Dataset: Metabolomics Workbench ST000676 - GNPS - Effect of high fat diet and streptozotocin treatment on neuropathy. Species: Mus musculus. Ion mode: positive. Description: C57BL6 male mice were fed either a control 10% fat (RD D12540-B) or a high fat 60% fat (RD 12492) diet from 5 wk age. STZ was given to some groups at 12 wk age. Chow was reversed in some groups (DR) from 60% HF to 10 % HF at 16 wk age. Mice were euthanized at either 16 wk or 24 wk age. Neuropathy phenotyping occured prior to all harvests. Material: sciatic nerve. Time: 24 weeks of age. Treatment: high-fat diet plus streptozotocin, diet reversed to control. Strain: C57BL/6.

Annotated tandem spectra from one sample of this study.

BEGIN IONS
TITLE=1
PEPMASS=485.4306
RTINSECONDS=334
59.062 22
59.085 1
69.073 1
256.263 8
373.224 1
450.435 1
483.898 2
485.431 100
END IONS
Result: No annotation.

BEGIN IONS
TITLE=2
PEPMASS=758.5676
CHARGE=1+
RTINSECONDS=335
184.073 10 C5H15NO4P+
573.471 4
573.508 1
617.454 3 C34H66O7P+
617.536 1
635.448 1
715.430 1
741.562 1
756.153 1
758.560 100
END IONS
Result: Fragments are those of a phosphatidylcholine. Mass fits PC 34:2, C42H80NO8P, as [M+H]+.

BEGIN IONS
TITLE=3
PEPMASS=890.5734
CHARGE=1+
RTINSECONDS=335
327.288 4
610.331 10 C28H53NO11P+
611.539 6 C41H71O3+
612.539 6
613.523 100
793.595 1
808.505 12 C41H77O13P+•
828.490 11
855.529 1
873.440 1
873.562 30
890.573 39 C46H85NO13P+ precursor
END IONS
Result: Tentative composition C46H85NO13P+. This ion alone may not settle the call. (p = 0.80)

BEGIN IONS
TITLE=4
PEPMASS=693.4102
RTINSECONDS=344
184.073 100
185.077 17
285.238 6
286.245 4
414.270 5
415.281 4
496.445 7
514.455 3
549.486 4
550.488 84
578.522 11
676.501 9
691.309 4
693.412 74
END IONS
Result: Unknown.

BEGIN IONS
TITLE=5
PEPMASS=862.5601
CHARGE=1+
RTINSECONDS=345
184.072 4
339.291 2
352.286 1
677.551 79
762.627 1
764.630 4
782.635 1
804.552 53 C46H79NO8P+ loss of C2H2O2
862.566 100 C48H81NO10P+ precursor
END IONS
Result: Lipid: PS 42:7 (C48H80NO10P, [M+H]+).

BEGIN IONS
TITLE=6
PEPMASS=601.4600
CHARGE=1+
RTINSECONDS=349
149.074 5 C5H13N2OS+
261.128 2
323.330 1
352.359 1
394.368 20 C25H48NO2+
471.398 100 C27H55N2O2S+
583.449 50 C33H63N2O4S+ loss of H2O
601.462 37 C33H65N2O5S+ precursor
END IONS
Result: Likely formula C33H64N2O5S ([M+H]+, ion C33H65N2O5S+). Class: Fatty Acyls. (p = 0.99).
Ranked candidates for C33H64N2O5S [M+H]+: CCCCCCCCCCCCCCCCCCCCCC(=O)SCCNC(=O)CCNC(=O)C(O)C(C)(C)CO (in silico): 0.19; none of these: 0.81

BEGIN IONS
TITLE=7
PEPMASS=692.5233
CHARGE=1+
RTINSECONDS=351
184.073 27 C5H15NO4P+
257.210 1 C15H29O3+
285.241 8 C17H33O3+
313.273 2 C19H37O3+
413.268 1 C19H42O7P+
414.270 2
495.440 13 C31H59O4+
513.452 5 C31H61O5+
549.486 1
563.504 1 C36H67O4+
577.514 2
675.504 1
690.322 1
692.524 100 C37H75NO8P+ precursor
END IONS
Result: [M+H]+ of PC 29:0, C37H74NO8P (rule-based lipid annotation).

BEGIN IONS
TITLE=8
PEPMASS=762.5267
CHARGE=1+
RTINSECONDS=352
184.073 5
339.288 1
577.518 100 C37H69O4+
603.529 1
621.490 11
621.543 5 C39H73O5+
704.576 4
762.536 81 C40H77NO10P+ precursor
END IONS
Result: Level 3: PS 34:1 | C40H76NO10P | [M+H]+.

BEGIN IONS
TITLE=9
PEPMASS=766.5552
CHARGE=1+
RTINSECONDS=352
184.073 2
293.221 1
313.274 1
467.374 3
577.518 100 C37H69O4+
580.529 2
581.534 2
590.387 2
623.502 3
625.517 23 C34H74O7P+
637.517 1
651.529 1
732.531 1
749.541 10
END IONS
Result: Fragments are those of a phosphatidylglycerol (or its isomer BMP). Mass fits PG 34:1, C40H77O10P, as [M+NH4]+.

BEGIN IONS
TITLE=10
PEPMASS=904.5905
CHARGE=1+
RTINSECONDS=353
341.305 7 C21H41O3+
625.540 1
627.533 100 C41H71O4+
887.563 20 C47H84O13P+ loss of NH3
904.590 18 C47H87NO13P+ precursor
END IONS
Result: Likely formula C47H83O13P ([M+NH4]+, ion C47H87NO13P+). Class: Glycerophospholipids. (p = 0.99)

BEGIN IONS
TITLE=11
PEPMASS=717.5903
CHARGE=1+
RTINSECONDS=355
124.998 1
184.073 33 C5H15NO4P+
264.267 1
537.505 1
574.486 1
575.494 1
576.494 3
699.577 11 C40H80N2O5P+ loss of H2O
715.299 2
717.588 100 C40H82N2O6P+ precursor
END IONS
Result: Level 3: SM 35:1;O2 | C40H81N2O6P | [M+H]+.

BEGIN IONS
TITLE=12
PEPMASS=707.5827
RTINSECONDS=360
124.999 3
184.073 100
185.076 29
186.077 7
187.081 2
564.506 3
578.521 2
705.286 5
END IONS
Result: No confident match or formula.

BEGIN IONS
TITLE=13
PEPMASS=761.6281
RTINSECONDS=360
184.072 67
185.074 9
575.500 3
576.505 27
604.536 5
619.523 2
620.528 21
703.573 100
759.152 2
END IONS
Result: Not annotated.

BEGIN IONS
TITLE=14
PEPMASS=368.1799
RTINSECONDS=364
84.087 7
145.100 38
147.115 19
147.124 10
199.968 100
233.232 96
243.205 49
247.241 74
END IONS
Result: Not annotated.

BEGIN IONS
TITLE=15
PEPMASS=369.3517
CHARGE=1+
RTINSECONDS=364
109.102 19 C8H13+
133.101 19 C10H13+
135.117 38 C10H15+
147.117 59 C11H15+
149.132 25 C11H17+
161.132 63 C12H17+
175.148 32 C13H19+
203.179 18 C15H23+
215.179 24 C16H23+
243.211 26 C18H27+
257.226 19 C19H29+
259.242 22 C19H31+
287.273 19 C21H35+ loss of C6H10
369.351 100 C27H45+ precursor
END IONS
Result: Composition C27H45+; not identified further. Class: Steroids and steroid derivatives. (p = 1.00)

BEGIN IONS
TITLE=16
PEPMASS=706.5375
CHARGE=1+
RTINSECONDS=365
86.097 2 C5H12N+
124.999 4 C2H6O4P+
184.072 34 C5H15NO4P+
184.856 4
185.064 7
185.167 3
450.296 1 C22H45NO6P+
468.307 3 C22H47NO7P+
478.327 2 C24H49NO6P+
496.338 3 C24H51NO7P+
523.470 2 C33H63O4+
577.519 3 C37H69O4+
704.286 10
706.533 100 C38H77NO8P+ precursor
END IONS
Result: Fragments are those of a phosphatidylcholine. Mass fits PC 30:0, C38H76NO8P, as [M+H]+.

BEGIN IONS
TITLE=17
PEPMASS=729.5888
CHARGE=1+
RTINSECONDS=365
86.097 1
124.999 3
146.981 3
184.072 50 C5H15NO4P+
523.473 1
524.474 5
545.452 2
546.456 11
652.502 1
669.445 2
670.448 19
711.578 7 C41H80N2O5P+ loss of H2O
727.257 4
729.579 100
END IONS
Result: [M+H]+ of SM 36:2;O2, C41H81N2O6P. (p = 1.00)

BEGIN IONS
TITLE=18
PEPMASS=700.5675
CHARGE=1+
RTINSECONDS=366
119.086 4
120.090 2
252.269 2
264.269 35 C18H34N+
282.281 4
490.501 2
502.498 13 C34H64NO+
504.514 2
520.509 44 C34H66NO2+
538.517 7 C34H68NO3+
549.402 1
682.561 100 C40H76NO7+ loss of H2O
683.479 37
700.570 56 C40H78NO8+ precursor
END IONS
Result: hexosylceramide; HexCer 18:1;O2/16:0; C40H77NO8; [M+H]+.

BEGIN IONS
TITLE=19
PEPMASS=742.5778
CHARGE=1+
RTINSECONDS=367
250.252 2
262.253 17 C18H32N+
280.264 2
300.289 2
532.511 6 C35H66NO2+
544.509 33 C36H66NO2+
546.530 4
562.521 38 C36H68NO3+
580.528 5 C36H70NO4+
599.503 4 C39H67O4+
600.511 7
601.511 47
627.538 3
724.574 100 C42H78NO8+ loss of H2O
END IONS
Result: Likely formula C42H79NO9 ([M+H]+, ion C42H80NO9+). Class: Sphingolipids. (p = 0.99)

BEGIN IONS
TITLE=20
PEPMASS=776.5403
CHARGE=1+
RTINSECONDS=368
184.073 5
339.290 1
591.535 96 C38H71O4+
635.500 14 C35H72O7P+
718.541 1
776.552 100 C41H79NO10P+ precursor
END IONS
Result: Fragments are those of a phosphatidylserine. Mass fits PS 35:1, C41H78NO10P, as [M+H]+.
